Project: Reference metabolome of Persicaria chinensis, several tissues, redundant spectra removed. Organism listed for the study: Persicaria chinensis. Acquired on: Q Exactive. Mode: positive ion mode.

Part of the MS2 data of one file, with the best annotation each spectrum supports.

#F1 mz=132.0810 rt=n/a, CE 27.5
132.081 100 C9H10N+ (precursor)
105.070 81 C8H9+ (loss of HCN)
117.058 60 C8H7N+•
104.050 39 C7H6N+ (loss of C2H4)
91.055 24 C7H7+ (loss of C2H3N)
115.055 15 C9H7+ (loss of NH3)
79.055 7 C6H7+ (loss of C3H3N)
95.050 7
53.039 6 C4H5+ (loss of C5H5N)
130.066 5
118.061 4
103.055 4 C8H7+ (loss of CH3N)
92.058 3
105.046 3
93.070 3
105.034 2
118.078 2
57.034 2
Interpretation: Composition C9H10N+; not identified further. Class: Indoles and derivatives. Estimated probability 1.00.

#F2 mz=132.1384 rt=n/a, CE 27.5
69.071 100 C5H9+ (loss of C2H9NO)
132.139 58 C7H18NO+ (precursor)
58.066 13 C3H8N+ (loss of C4H10O)
86.097 9 C5H12N+ (loss of C2H6O)
87.081 8 C5H11O+ (loss of C2H7N)
114.128 7 C7H16N+ (loss of H2O)
86.061 4
70.074 4
67.055 3
84.045 2
Interpretation: Ion C7H18NO+, likely [M+H]+ of C7H17NO; structure open. Estimated probability 0.98.
Chance of each structure for C7H17NO [M+H]+: 5-(ethylamino)pentan-1-ol, CCNCCCCCO 0.09; 4-(ethylamino)pentan-1-ol, CCNC(C)CCCO 0.07; 5-(dimethylamino)pentan-1-ol, CN(C)CCCCCO 0.04; something else 0.80

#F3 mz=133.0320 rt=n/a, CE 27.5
87.027 100 C4H7S+ (loss of CH2O2)
61.012 86 C2H5S+ (loss of C3H4O2)
133.032 18 C5H9O2S+ (precursor)
74.024 16
58.996 15 C2H3S+ (loss of C3H6O2)
85.029 11 C4H5O2+ (loss of CH4S)
85.011 10 C4H5S+ (loss of CH4O2)
77.006 7 C2H5OS+ (loss of C3H4O)
57.034 6 C3H5O+ (loss of C2H4OS)
105.001 6 C3H5O2S+ (loss of C2H4)
74.991 5 C2H3OS+ (loss of C3H6O)
75.027 5
53.040 5 C4H5+ (loss of CH4O2S)
88.040 5
59.967 4
70.066 4
72.082 4
72.004 4
Interpretation: Ion C5H9O2S+, likely [M+H]+ of C5H8O2S; structure open. Estimated probability 0.92.
Chance of each structure for C5H8O2S [M+H]+: 3-methylsulfanyloxolan-2-one, CSC1CCOC1=O 0.42; something else 0.58

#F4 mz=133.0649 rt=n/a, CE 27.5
105.070 100 C8H9+ (loss of CO)
133.065 77 C9H9O+ (precursor)
79.055 20 C6H7+ (loss of C3H2O)
103.055 14 C8H7+ (loss of CH2O)
118.042 12 C8H6O+•
91.055 8 C7H7+ (loss of C2H2O)
106.074 6
115.054 5 C9H7+ (loss of H2O)
55.019 4 C3H3O+ (loss of C6H6)
90.047 4
53.039 4
95.050 4
106.066 4
105.045 2
66.047 2
131.086 2
Interpretation: Composition C9H9O+; not identified further. Estimated probability 1.00.

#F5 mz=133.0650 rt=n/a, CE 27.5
79.055 100 C6H7+ (loss of C3H2O)
105.070 65 C8H9+ (loss of CO)
95.050 47 C6H7O+ (loss of C3H2)
103.055 45 C8H7+ (loss of CH2O)
53.040 44 C4H5+ (loss of C5H4O)
133.065 33 C9H9O+ (precursor)
105.045 20
91.055 13 C7H7+ (loss of C2H2O)
77.039 13 C6H5+ (loss of C3H4O)
65.039 11 C5H5+ (loss of C4H4O)
51.024 8 C4H3+ (loss of C5H6O)
81.034 4
118.078 4
131.086 4
106.074 4
115.054 3
80.058 3
93.070 3
Interpretation: Composition C9H9O+; not identified further. Estimated probability 1.00.

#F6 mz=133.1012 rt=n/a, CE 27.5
133.101 100 C10H13+ (precursor)
105.070 71 C8H9+ (loss of C2H4)
91.055 28 C7H7+ (loss of C3H6)
117.070 13 C9H9+ (loss of CH4)
118.078 11 C9H10+•
79.055 11 C6H7+ (loss of C4H6)
115.055 10
131.086 9
93.070 7 C7H9+ (loss of C3H4)
103.055 6 C8H7+ (loss of C2H6)
106.074 4
55.055 3 C4H7+ (loss of C6H6)
95.050 2
116.063 2
107.086 2
Interpretation: Composition C10H13+; not identified further. Class: Benzene and substituted derivatives. Estimated probability 1.00.

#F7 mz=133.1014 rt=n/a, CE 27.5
133.101 100 C10H13+ (precursor)
105.070 69 C8H9+ (loss of C2H4)
91.055 29 C7H7+ (loss of C3H6)
79.055 13 C6H7+ (loss of C4H6)
117.070 12 C9H9+ (loss of CH4)
118.078 11 C9H10+•
115.055 10
131.086 8
93.070 7 C7H9+ (loss of C3H4)
103.055 6 C8H7+ (loss of C2H6)
106.074 4
95.050 3
55.055 3 C4H7+ (loss of C6H6)
53.039 3
116.063 2
107.086 1
Interpretation: Composition C10H13+; not identified further. Class: Benzene and substituted derivatives. Estimated probability 1.00.

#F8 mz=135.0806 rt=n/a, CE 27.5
105.070 100 C8H9+ (loss of CH2O)
79.055 57 C6H7+ (loss of C3H4O)
135.081 48 C9H11O+ (precursor)
103.055 44 C8H7+ (loss of CH4O)
120.057 17 C8H8O+•
95.050 9 C6H7O+ (loss of C3H4)
53.040 8 C4H5+ (loss of C5H6O)
91.055 8 C7H7+ (loss of C2H4O)
89.039 6 C7H5+ (loss of C2H6O)
106.074 6
105.046 4
107.049 3
104.057 3
117.034 3
77.039 2
80.058 2
Interpretation: Composition C9H11O+; not identified further. Estimated probability 1.00.
